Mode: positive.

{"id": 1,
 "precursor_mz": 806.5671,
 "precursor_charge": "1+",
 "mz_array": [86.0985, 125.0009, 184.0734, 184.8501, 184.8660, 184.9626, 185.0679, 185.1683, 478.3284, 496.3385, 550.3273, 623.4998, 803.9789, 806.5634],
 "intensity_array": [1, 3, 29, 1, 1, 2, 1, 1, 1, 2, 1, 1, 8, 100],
 "ann": ["", "C2H6O4P+", "C5H15NO4P+", "", "", "", "", "", "", "C24H51NO7P+", "", "", "", "C46H81NO8P+ precursor"]}
Annotation: Fragments are those of a phosphatidylcholine. Mass fits PC 38:6, C46H80NO8P, as [M+H]+. RT = 6.2 min

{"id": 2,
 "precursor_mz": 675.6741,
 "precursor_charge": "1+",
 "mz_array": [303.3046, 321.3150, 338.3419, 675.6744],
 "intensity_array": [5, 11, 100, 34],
 "ann": ["C22H39+", "C22H41O+", "C22H44NO+", "C44H87N2O2+ precursor"]}
Annotation: Ion formula C44H87N2O2+; adduct and structure open. Class: Fatty Acyls. Confidence 0.98. RT = 4.6 min

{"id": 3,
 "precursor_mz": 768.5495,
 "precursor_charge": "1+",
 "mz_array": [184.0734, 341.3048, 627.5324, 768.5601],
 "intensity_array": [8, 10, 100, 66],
 "ann": ["C5H15NO4P+", "C21H41O3+", "C41H71O4+", "C43H79NO8P+ precursor"]}
Annotation: Ion formula C43H79NO8P+; adduct and structure open. Confidence 0.99. RT = 7.1 min

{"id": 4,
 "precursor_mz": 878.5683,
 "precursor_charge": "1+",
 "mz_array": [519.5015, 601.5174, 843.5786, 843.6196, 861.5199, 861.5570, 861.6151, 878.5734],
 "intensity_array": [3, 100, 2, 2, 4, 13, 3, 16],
 "ann": ["", "C39H69O4+", "", "", "", "C45H82O13P+ (loss of NH3)", "", "C45H85NO13P+ precursor"]}
Annotation: Level 3: PI 36:3 | C45H81O13P | [M+NH4]+. RT = 5.4 min

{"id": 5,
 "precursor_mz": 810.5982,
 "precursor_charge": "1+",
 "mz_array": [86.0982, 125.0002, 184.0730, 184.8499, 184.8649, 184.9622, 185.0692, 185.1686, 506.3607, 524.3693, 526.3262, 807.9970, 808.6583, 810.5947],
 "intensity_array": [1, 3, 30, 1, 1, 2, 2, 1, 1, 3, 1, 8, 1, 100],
 "ann": ["", "C2H6O4P+", "C5H15NO4P+", "", "", "", "", "", "", "C26H55NO7P+", "", "", "", "C46H85NO8P+ precursor"]}
Annotation: Lipid: PC 38:4 (C46H84NO8P, [M+H]+). RT = 7.0 min

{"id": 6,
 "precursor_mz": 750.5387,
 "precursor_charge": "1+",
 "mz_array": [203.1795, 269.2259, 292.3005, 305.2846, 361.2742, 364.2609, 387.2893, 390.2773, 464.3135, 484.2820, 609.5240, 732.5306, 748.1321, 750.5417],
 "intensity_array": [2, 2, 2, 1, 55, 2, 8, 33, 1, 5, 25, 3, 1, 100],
 "ann": ["", "", "", "", "C23H37O3+", "C18H39NO4P+", "C25H39O3+", "", "", "C25H43NO6P+", "", "C43H75NO6P+ (loss of H2O)", "", "C43H77NO7P+ precursor"]}
Annotation: Ion C43H77NO7P+, likely [M+H]+ of C43H76NO7P; structure open. Confidence 0.99. RT = 6.9 min

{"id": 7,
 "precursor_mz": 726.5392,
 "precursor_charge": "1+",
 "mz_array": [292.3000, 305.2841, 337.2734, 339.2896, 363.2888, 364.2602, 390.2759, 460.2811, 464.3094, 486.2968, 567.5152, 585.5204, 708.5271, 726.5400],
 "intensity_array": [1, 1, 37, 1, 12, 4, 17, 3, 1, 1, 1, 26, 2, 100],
 "ann": ["", "", "C21H37O3+", "", "C23H39O3+", "C18H39NO4P+", "C20H41NO4P+", "C23H43NO6P+", "", "", "", "", "", "C41H77NO7P+ precursor"]}
Annotation: Lipid PE O-36:4 (C41H76NO7P, [M+H]+); chains and positions are not fixed. Confidence 0.98. RT = 7.0 min

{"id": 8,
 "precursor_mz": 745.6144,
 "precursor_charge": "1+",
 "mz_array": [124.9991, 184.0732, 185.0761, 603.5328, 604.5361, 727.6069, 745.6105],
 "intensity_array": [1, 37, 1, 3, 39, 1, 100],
 "ann": ["", "C5H15NO4P+", "", "", "", "", ""]}
Annotation: Lipid: SM 37:1;O2 (C42H85N2O6P, [M+H]+). RT = 7.0 min

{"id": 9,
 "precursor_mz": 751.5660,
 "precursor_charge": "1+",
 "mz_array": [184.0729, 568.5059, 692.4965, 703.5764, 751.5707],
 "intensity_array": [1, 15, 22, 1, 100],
 "ann": ["", "", "C38H72NNaO6P+ (loss of C3H9N)", "", "C41H81N2NaO6P+ precursor"]}
Annotation: Lipid SM 36:2;O2 (C41H81N2O6P, [M+Na]+); chains and positions are not fixed. Confidence 0.97. RT = 6.2 min

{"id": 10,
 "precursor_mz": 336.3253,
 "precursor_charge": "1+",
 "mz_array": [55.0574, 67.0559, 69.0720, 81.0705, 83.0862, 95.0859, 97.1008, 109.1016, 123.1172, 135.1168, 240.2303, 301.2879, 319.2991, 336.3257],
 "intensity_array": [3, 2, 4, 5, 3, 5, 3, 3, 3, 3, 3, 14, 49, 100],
 "ann": ["", "", "", "C6H9+", "C6H11+", "C7H11+", "C7H13+", "C8H13+", "C9H15+", "C10H15+", "", "C22H37+ (loss of H2O + NH3)", "C22H39O+ (loss of NH3)", "C22H42NO+ precursor"]}
Annotation: Ion formula C22H42NO+; adduct and structure open. Confidence 0.99. RT = 3.9 min

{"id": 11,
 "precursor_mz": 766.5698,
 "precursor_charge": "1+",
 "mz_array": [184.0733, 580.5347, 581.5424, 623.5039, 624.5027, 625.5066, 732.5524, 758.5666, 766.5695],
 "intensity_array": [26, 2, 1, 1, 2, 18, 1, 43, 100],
 "ann": ["C5H15NO4P+", "C36H70NO4+", "", "", "", "", "", "", "C44H81NO7P+ precursor"]}
Annotation: Lipid: PC O-36:5 (C44H80NO7P, [M+H]+). RT = 6.4 min

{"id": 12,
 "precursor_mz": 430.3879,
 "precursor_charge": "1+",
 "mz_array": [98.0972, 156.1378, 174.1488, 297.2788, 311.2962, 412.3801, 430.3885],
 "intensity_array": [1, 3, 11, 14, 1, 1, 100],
 "ann": ["C6H12N+", "C9H18NO+", "C9H20NO2+", "C19H37O2+", "", "C25H50NO3+ (loss of H2O)", "C25H52NO4+ precursor"]}
Annotation: Ion C25H52NO4+, likely [M+H]+ of C25H51NO4; structure open. Confidence 0.98. RT = 4.4 min.
Structure candidates for C25H51NO4 [M+H]+, most likely first: 0.17 CCCCCCCCCCCCCCCC(=O)OC(C)CN(CC(C)O)CC(C)O (in silico); 0.83 not listed

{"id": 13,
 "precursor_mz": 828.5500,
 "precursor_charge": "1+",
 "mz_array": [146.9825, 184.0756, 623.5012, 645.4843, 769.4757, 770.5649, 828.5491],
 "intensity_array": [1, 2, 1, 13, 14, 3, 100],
 "ann": ["C2H5NaO4P+", "C12H10NO+", "", "", "C43H71NaO8P+ (loss of C3H9N)", "", "C46H80NNaO8P+ precursor"]}
Annotation: Ion C46H80NNaO8P+, likely [M+Na]+ of C46H80NO8P; structure open. Class: Glycerophospholipids. Confidence 0.92. RT = 6.1 min

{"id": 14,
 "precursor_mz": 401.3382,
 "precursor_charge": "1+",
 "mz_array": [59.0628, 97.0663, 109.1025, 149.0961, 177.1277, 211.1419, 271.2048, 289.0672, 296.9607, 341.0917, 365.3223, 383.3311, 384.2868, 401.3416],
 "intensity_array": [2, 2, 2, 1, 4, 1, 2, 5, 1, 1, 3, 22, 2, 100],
 "ann": ["", "", "C8H13+", "C10H13O+", "C12H17O+", "", "C19H27O+", "", "", "", "C27H41+ (loss of 2 H2O)", "C27H43O+ (loss of H2O)", "", "C27H45O2+ precursor"]}
Annotation: Ion C27H45O2+, likely [M+H]+ of C27H44O2; structure open. Confidence 0.90. RT = 3.9 min.
Structure candidates for C27H44O2 [M+H]+, most likely first: 0.28 alfacalcidol, C=C1C(=CC=C2CCCC3(C)C2CCC3C(C)CCCC(C)C)CC(O)CC1O; 0.08 cholesta-5,7-dien-3beta,24S-diol, CC(C)C(O)CCC(C)C1CCC2C3=CC=C4CC(O)CCC4(C)C3CCC21C; 0.06 cholesta-5,7-dien-3beta,25-diol, CC(CCCC(C)(C)O)C1CCC2C3=CC=C4CC(O)CCC4(C)C3CCC21C; 0.58 not listed

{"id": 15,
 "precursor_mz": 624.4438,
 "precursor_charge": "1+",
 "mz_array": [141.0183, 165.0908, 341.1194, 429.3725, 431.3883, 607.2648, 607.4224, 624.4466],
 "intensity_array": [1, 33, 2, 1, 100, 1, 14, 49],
 "ann": ["", "C10H13O2+", "", "", "C29H51O2+", "", "C35H59O8+ (loss of NH3)", "C35H62NO8+ precursor"]}
Annotation: Ion C35H62NO8+, likely [M+NH4]+ of C35H58O8; structure open. Class: Prenol lipids. Confidence 1.00. RT = 3.2 min.
Structure candidates for C35H58O8 [M+NH4]+, most likely first: 0.23 Cc1c(C)c2c(c(C)c1OC1OC(C(=O)O)C(O)C(O)C1O)CCC(C)(CCCC(C)CCCC(C)CCCC(C)C)O2 (in silico); 0.77 not listed

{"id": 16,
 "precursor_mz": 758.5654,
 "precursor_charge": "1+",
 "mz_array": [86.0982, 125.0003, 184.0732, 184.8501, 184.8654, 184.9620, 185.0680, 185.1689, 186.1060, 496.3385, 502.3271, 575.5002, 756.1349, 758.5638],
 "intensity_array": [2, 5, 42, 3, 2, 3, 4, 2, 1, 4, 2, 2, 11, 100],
 "ann": ["", "C2H6O4P+", "C5H15NO4P+", "", "", "", "", "", "", "C24H51NO7P+", "", "", "", "C42H81NO8P+ precursor"]}
Annotation: PC 34:2, C42H80NO8P, [M+H]+; phosphatidylcholine by its class-specific fragments. RT = 6.3 min

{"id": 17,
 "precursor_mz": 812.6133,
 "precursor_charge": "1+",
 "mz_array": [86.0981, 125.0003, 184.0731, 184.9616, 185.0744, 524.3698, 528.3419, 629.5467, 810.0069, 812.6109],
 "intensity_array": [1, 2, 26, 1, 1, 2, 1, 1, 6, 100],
 "ann": ["", "C2H6O4P+", "C5H15NO4P+", "", "", "C26H55NO7P+", "", "", "", "C46H87NO8P+ precursor"]}
Annotation: PC 38:3, C46H86NO8P, [M+H]+; phosphatidylcholine by its class-specific fragments. RT = 7.3 min

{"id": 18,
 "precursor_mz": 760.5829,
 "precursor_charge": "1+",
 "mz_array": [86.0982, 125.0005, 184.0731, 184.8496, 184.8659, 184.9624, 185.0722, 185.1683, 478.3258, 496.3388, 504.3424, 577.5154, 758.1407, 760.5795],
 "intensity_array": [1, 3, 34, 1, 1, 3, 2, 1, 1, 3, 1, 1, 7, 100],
 "ann": ["", "C2H6O4P+", "C5H15NO4P+", "", "", "", "", "", "", "C24H51NO7P+", "", "", "", "C42H83NO8P+ precursor"]}
Annotation: [M+H]+ of PC 34:1, C42H82NO8P (rule-based lipid annotation). RT = 6.8 min

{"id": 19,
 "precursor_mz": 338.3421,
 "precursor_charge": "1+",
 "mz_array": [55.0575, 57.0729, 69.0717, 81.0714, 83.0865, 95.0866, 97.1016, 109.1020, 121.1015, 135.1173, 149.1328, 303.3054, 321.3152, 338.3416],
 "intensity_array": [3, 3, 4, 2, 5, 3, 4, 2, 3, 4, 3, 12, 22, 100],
 "ann": ["", "", "", "", "C6H11+", "C7H11+", "C7H13+", "C8H13+", "C9H13+", "C10H15+", "C11H17+", "C22H39+ (loss of H2O + NH3)", "C22H41O+ (loss of NH3)", "C22H44NO+ precursor"]}
Annotation: Ion formula C22H44NO+; adduct and structure open. Confidence 1.00. RT = 4.6 min

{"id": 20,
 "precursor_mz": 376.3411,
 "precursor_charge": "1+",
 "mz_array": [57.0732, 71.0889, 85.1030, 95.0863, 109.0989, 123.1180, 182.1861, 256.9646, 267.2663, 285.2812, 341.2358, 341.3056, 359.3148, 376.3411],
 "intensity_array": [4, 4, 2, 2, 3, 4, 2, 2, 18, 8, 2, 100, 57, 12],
 "ann": ["", "", "", "", "", "", "", "", "", "C18H37O2+ (loss of C3H9NO2)", "", "C21H41O3+ (loss of H2O + NH3)", "C21H43O4+ (loss of NH3)", "C21H46NO4+ precursor"]}
Annotation: Ion C21H46NO4+, likely [M+NH4]+ of C21H42O4; structure open. Confidence 1.00. RT = 3.8 min

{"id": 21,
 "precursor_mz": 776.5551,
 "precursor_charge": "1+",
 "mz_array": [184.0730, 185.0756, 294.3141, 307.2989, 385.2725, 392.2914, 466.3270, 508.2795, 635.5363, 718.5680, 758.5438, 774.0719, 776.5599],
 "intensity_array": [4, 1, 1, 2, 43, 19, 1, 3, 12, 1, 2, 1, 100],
 "ann": ["C5H15NO4P+", "", "", "", "", "C20H43NO4P+", "", "", "", "", "", "", "C45H79NO7P+ precursor"]}
Annotation: Ion formula C45H79NO7P+; adduct and structure open. Confidence 1.00. RT = 7.3 min

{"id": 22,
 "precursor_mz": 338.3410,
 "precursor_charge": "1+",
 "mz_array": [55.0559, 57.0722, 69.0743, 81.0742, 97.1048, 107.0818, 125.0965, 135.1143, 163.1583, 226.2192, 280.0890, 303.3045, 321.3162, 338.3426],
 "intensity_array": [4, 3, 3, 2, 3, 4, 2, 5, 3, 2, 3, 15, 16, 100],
 "ann": ["", "", "", "", "", "", "C8H13O+", "", "", "", "", "C22H39+ (loss of H2O + NH3)", "C22H41O+ (loss of NH3)", "C22H44NO+ precursor"]}
Annotation: Ion formula C22H44NO+; adduct and structure open. Confidence 0.99. RT = 4.2 min

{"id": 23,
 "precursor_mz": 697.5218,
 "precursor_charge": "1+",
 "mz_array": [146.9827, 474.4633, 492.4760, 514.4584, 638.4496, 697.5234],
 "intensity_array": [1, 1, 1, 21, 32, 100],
 "ann": ["", "", "", "", "C34H66NNaO6P+ (loss of C3H9N)", "C37H75N2NaO6P+ precursor"]}
Annotation: Lipid SM 32:1;O2 (C37H75N2O6P, [M+Na]+); chains and positions are not fixed. Confidence 0.97. RT = 5.2 min

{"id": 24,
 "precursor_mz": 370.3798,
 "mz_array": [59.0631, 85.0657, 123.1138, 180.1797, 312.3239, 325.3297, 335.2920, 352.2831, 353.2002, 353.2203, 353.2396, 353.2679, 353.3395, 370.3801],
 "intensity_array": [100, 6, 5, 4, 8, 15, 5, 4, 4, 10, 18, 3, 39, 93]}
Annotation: No confident match or formula. RT = 4.1 min

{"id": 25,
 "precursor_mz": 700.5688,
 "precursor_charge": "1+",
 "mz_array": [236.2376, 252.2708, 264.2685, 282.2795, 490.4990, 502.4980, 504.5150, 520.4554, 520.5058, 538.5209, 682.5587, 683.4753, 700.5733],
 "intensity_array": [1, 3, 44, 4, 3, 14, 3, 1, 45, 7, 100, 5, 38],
 "ann": ["", "", "C18H34N+", "", "", "C34H64NO+", "", "", "", "C34H68NO3+", "C40H76NO7+ (loss of H2O)", "", "C40H78NO8+ precursor"]}
Annotation: Lipid: HexCer 18:1;O2/16:0 (C40H77NO8, [M+H]+). RT = 6.2 min

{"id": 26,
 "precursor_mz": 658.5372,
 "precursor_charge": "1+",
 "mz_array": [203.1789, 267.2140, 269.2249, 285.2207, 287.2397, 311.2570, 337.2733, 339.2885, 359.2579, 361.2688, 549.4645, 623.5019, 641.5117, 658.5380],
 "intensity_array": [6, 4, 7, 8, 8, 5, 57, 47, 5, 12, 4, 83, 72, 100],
 "ann": ["C15H23+", "", "", "C20H29O+", "C20H31O+", "C19H35O3+", "C21H37O3+", "C21H39O3+", "C23H35O3+", "", "C38H61O2+", "C41H67O4+ (loss of H2O + NH3)", "C41H69O5+ (loss of NH3)", "C41H72NO5+ precursor"]}
Annotation: Fragments are those of a diacylglycerol. Mass fits DG 38:6, C41H68O5, as [M+NH4]+. Only the total of carbons and double bonds is known. RT = 7.4 min

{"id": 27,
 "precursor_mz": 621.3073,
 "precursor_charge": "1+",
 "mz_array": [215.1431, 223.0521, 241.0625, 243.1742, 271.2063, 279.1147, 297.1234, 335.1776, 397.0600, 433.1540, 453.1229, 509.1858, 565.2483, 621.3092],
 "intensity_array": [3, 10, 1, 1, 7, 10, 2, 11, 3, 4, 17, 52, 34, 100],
 "ann": ["C15H19O+", "C11H12O3P+", "", "", "C19H27O+", "", "", "", "C17H19O7P2+", "C19H31O7P2+", "C21H27O7P2+", "C25H35O7P2+", "C29H43O7P2+ (loss of C4H8)", "C33H51O7P2+ precursor"]}
Annotation: Ion C33H51O7P2+, likely [M+H]+ of C33H50O7P2; structure open. Confidence 0.95. RT = 4.8 min.
Structure candidates for C33H50O7P2 [M+H]+, most likely first: 0.30 CC(C)(C)c1ccc(OP2OCC3(CO2)COP(=O)(Oc2ccc(C(C)(C)C)cc2C(C)(C)C)OC3)c(C(C)(C)C)c1; 0.04 CC(C)(C)c1ccc(OP2(=O)OCC3(CO2)COP(=O)(c2ccc(C(C)(C)C)cc2C(C)(C)C)OC3)c(C(C)(C)C)c1 (in silico); 0.66 not listed

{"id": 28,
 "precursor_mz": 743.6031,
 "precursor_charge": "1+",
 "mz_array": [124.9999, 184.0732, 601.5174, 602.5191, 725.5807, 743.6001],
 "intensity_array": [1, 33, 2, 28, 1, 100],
 "ann": ["", "C5H15NO4P+", "", "", "", "C42H84N2O6P+ precursor"]}
Annotation: Lipid: SM 37:2;O2 (C42H83N2O6P, [M+H]+). RT = 6.5 min

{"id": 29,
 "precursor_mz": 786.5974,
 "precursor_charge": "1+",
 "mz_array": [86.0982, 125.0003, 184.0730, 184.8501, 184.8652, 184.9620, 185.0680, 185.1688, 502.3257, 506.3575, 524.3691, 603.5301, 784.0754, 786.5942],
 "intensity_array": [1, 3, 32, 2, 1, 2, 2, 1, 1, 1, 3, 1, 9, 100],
 "ann": ["", "C2H6O4P+", "C5H15NO4P+", "", "", "", "", "", "", "", "C26H55NO7P+", "", "", "C44H85NO8P+ precursor"]}
Annotation: [M+H]+ of PC 36:2, C44H84NO8P (rule-based lipid annotation). RT = 7.0 min

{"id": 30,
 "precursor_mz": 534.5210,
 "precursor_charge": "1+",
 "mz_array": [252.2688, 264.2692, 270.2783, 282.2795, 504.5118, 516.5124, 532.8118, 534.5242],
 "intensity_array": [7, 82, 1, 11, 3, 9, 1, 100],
 "ann": ["C17H34N+", "C18H34N+", "", "C18H36NO+", "", "C35H66NO+ (loss of H2O)", "", "C35H68NO2+ precursor"]}
Annotation: Ion formula C35H68NO2+; adduct and structure open. Confidence 1.00. RT = 7.2 min

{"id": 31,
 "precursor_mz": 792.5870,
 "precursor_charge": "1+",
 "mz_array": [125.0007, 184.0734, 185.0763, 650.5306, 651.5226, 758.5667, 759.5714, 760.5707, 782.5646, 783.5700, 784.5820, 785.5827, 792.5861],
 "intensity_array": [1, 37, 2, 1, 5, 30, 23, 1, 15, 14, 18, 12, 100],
 "ann": ["", "C5H15NO4P+", "", "", "", "C46H79O6P+•", "", "", "", "", "", "", "C46H83NO7P+ precursor"]}
Annotation: Lipid: PC O-38:6 (C46H82NO7P, [M+H]+). RT = 6.5 min

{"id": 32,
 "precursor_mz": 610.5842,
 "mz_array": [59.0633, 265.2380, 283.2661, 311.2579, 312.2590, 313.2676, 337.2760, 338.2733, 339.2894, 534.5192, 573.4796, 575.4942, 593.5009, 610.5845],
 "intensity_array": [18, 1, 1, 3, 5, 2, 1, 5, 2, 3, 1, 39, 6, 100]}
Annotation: No confident match or formula. RT = 7.3 min

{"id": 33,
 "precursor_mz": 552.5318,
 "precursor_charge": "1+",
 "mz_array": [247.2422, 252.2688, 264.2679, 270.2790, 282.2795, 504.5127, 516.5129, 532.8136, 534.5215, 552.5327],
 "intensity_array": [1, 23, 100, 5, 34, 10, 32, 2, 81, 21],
 "ann": ["", "C17H34N+", "C18H34N+", "C17H36NO+", "C18H36NO+", "C34H66NO+ (loss of CH4O2)", "C35H66NO+ (loss of 2 H2O)", "", "", "C35H70NO3+ precursor"]}
Annotation: [M+H]+ of Cer 18:1;O2/17:0, C35H69NO3 (rule-based lipid annotation). RT = 7.2 min

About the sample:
Species: Homo sapiens
Clinical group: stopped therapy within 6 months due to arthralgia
Time: baseline
Treatment: before aromatase inhibitor therapy
Material: serum
Method: positive mode
Data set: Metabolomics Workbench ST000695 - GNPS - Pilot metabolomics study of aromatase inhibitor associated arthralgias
